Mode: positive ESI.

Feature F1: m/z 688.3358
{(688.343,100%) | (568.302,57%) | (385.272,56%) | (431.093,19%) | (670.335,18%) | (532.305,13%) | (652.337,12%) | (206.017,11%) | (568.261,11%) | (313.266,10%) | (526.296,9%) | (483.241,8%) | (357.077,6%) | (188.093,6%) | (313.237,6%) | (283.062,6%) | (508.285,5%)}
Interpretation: Unknown. Eluted at 3.5 min.

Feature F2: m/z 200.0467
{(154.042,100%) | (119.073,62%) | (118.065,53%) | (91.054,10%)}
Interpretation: Level 2: Fenclonine | C9H10ClNO2 | [M+H]+ | c1(CC(N)C(=O)O)ccc(Cl)cc1. Eluted at 3.7 min.
Peak formulas, by exact mass: 91.054 = C7H7+ benzyl/tropylium; 118.065 = C8H8N+ (loss of CH3ClO2); 154.042 = C8H9ClN+ (loss of CH2O2)

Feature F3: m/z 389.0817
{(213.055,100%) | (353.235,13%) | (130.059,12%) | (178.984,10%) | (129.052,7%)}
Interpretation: No annotation. Eluted at 3.6 min.

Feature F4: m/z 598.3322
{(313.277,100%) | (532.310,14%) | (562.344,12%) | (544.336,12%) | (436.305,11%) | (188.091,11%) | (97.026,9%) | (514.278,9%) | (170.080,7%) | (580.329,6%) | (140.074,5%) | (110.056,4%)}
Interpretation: No confident match or formula. Eluted at 3.7 min.

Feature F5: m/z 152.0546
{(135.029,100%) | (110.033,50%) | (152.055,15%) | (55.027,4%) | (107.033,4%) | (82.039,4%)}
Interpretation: Ion formula C5H6N5O+; adduct and structure open. Confidence 1.00. Eluted at 3.6 min.
Peak formulas, by exact mass: 55.027 = C2H3N2+ (loss of C3H3N3O); 82.039 = C3H4N3+ (loss of C2H2N2O); 107.033 = C4H3N4+ (loss of CH3NO); 110.033 = C4H4N3O+ (loss of CH2N2); 135.029 = C5H3N4O+ (loss of NH3); 152.055 = precursor

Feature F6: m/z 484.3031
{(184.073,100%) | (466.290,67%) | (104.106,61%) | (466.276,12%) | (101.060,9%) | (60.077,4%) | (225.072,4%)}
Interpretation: Ion formula C22H47NO8P+; adduct and structure open. Class: Glycerophospholipids. Confidence 0.99. Eluted at 3.4 min.
Peak formulas, by exact mass: 101.060 = C5H9O2+; 104.106 = C5H14NO+; 225.072 = C11H13O5+; 466.290 = C22H45NO7P+ (loss of H2O)

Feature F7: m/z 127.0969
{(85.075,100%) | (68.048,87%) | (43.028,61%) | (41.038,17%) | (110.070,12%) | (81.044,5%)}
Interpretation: C5H11N4+; most likely C5H10N4 as [M+H]+. No structure assigned. Class: Organonitrogen compounds. Confidence 0.98. Eluted at 3.4 min.
Candidates for C5H10N4 [M+H]+, with the chance of each: 2-(3-cyanopropyl)guanidine, N#CCCCN=C(N)N: 0.31; CC1CC=NN1C(=N)N (in silico): 0.03; something else: 0.66
Peak formulas, by exact mass: 41.038 = C3H5+ (loss of C2H6N4); 68.048 = C4H6N+ (loss of CH5N3); 81.044 = C4H5N2+ (loss of CH6N2); 85.075 = C4H9N2+ (loss of CH2N2); 110.070 = C5H8N3+ (loss of NH3)

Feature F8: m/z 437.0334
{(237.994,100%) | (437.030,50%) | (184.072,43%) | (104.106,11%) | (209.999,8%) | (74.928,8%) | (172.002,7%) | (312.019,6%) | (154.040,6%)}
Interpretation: No annotation. Eluted at 3.7 min.

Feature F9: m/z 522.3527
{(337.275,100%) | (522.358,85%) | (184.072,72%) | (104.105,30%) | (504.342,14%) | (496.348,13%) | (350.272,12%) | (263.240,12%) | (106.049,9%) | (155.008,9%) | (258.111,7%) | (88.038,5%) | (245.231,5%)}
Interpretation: lysophosphatidylcholine; LPC 18:1; C26H52NO7P; [M+H]+. Eluted at 3.7 min.
Peak formulas, by exact mass: 88.038 = C3H6NO2+; 104.105 = C5H14NO+; 106.049 = C3H8NO3+; 155.008 = C3H8O5P+; 184.072 = C5H15NO4P+; 504.342 = C26H51NO6P+ (loss of H2O); 522.358 = precursor

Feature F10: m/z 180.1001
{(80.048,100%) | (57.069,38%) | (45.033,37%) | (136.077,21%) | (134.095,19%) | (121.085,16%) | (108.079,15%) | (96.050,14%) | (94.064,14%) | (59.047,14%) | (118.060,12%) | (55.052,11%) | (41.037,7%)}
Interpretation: C10H14NO2+; most likely C10H13NO2 as [M+H]+. No structure assigned. Confidence 0.90. Eluted at 3.5 min.
Peak formulas, by exact mass: 41.037 = C3H5+; 45.033 = C2H5O+; 57.069 = C4H9+; 80.048 = C5H6N+; 94.064 = C6H8N+ (loss of C4H6O2); 108.079 = C7H10N+ (loss of C3H4O2); 134.095 = C9H12N+ (loss of CH2O2)

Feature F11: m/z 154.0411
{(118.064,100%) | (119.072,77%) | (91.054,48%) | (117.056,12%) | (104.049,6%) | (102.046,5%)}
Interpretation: Ion formula C8H9ClN+; adduct and structure open. May be an in-source fragment. Confidence 0.99. Eluted at 3.7 min.
Peak formulas, by exact mass: 91.054 = C7H7+ (loss of CH2ClN); 104.049 = C7H6N+ (loss of CH3Cl); 118.064 = C8H8N+ (loss of HCl)

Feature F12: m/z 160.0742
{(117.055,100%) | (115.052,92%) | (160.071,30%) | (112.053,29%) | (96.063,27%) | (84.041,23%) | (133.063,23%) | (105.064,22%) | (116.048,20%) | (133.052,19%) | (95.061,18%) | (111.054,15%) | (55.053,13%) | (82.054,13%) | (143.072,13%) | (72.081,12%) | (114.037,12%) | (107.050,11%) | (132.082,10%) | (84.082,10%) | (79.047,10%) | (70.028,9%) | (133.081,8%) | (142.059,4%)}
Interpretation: C10H10NO+; most likely C10H9NO as [M+H]+. No structure assigned. Confidence 0.92. Eluted at 3.5 min.
Candidates for C10H9NO [M+H]+, with the chance of each: Drinidene, NC=C1Cc2ccccc2C1=O: 0.10; 1-amino-2-naphthol, Nc1c(O)ccc2ccccc12: 0.09; 1-methyl-2-quinolinone, Cn1c(=O)ccc2ccccc21: 0.09; something else: 0.72
Peak formulas, by exact mass: 55.053 = C4H7+; 70.028 = C3H4NO+ (loss of C7H6); 107.050 = C7H7O+ (loss of C3H3N); 115.052 = C9H7+ (loss of CH3NO); 116.048 = C8H6N+ (loss of C2H4O); 132.082 = C9H10N+ (loss of CO); 133.063 = C9H9O+ (loss of HCN)

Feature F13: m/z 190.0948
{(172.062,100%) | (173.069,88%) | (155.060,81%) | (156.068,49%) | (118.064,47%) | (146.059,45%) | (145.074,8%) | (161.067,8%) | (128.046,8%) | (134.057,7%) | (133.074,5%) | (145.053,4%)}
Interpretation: C10H12N3O+; most likely C10H11N3O as [M+H]+. No structure assigned. Confidence 0.75. Eluted at 3.6 min.
Peak formulas, by exact mass: 118.064 = C8H8N+ (loss of C2H4N2O); 133.074 = C8H9N2+ (loss of C2H3NO); 145.074 = C9H9N2+ (loss of CH3NO); 146.059 = C9H8NO+ (loss of CH4N2); 155.060 = C10H7N2+ (loss of H2O + NH3); 173.069 = C10H9N2O+ (loss of NH3)

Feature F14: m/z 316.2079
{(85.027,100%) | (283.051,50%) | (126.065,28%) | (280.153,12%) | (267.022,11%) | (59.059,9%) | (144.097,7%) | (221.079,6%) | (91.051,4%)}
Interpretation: [M+H]+ of CAR 9:1;O, C16H29NO5 (rule-based lipid annotation). Eluted at 3.6 min.
Peak formulas, by exact mass: 85.027 = C4H5O2+

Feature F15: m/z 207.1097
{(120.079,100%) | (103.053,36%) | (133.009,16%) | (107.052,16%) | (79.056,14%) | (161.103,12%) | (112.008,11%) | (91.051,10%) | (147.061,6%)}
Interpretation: C11H15N2O2+; most likely C11H14N2O2 as [M+H]+. No structure assigned. Confidence 0.96. Eluted at 3.6 min.
Candidates for C11H14N2O2 [M+H]+, with the chance of each: CC(N)=NC(Cc1ccccc1)C(=O)O (in silico): 0.17; something else: 0.83
Peak formulas, by exact mass: 91.051 = C2H7N2O2+; 103.053 = C8H7+; 120.079 = C8H10N+ (loss of C3H5NO2)

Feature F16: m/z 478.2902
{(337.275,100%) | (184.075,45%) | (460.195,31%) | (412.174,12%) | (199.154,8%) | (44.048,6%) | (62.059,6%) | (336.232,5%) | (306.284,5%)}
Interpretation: Level 4: C23H45NO7P+. Eluted at 3.7 min.
Peak formulas, by exact mass: 44.048 = C2H6N+; 62.059 = C2H8NO+; 184.075 = C12H10NO+; 337.275 = C21H37O3+

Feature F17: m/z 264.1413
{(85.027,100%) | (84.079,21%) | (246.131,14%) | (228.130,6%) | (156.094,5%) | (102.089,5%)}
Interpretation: [M+H]+ of CAR 4:0;O2, C11H21NO6 (rule-based lipid annotation). Eluted at 3.7 min.
Peak formulas, by exact mass: 84.079 = C5H10N+; 85.027 = C4H5O2+; 102.089 = C5H12NO+; 246.131 = C11H20NO5+ (loss of H2O)

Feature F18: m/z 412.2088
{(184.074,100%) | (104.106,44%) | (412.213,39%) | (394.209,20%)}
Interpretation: C17H35NO8P+; most likely C17H34NO8P as [M+H]+. No structure assigned. Class: Glycerophospholipids. Confidence 0.95. Eluted at 3.7 min.
Peak formulas, by exact mass: 104.106 = C5H14NO+

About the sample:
Preparation in this study: UPLC-QTOF-MS of vinegar, positive mode.
Study design: Metabolites in vinegar were profiled by UPLC-QTOF-MS.
Sample: run type: pooled QC; method: positive mode UPLC-QTOF
Dataset: Analysis of metabolites in vinegar using UPLC-Qtof-MS
Tags: vinegar
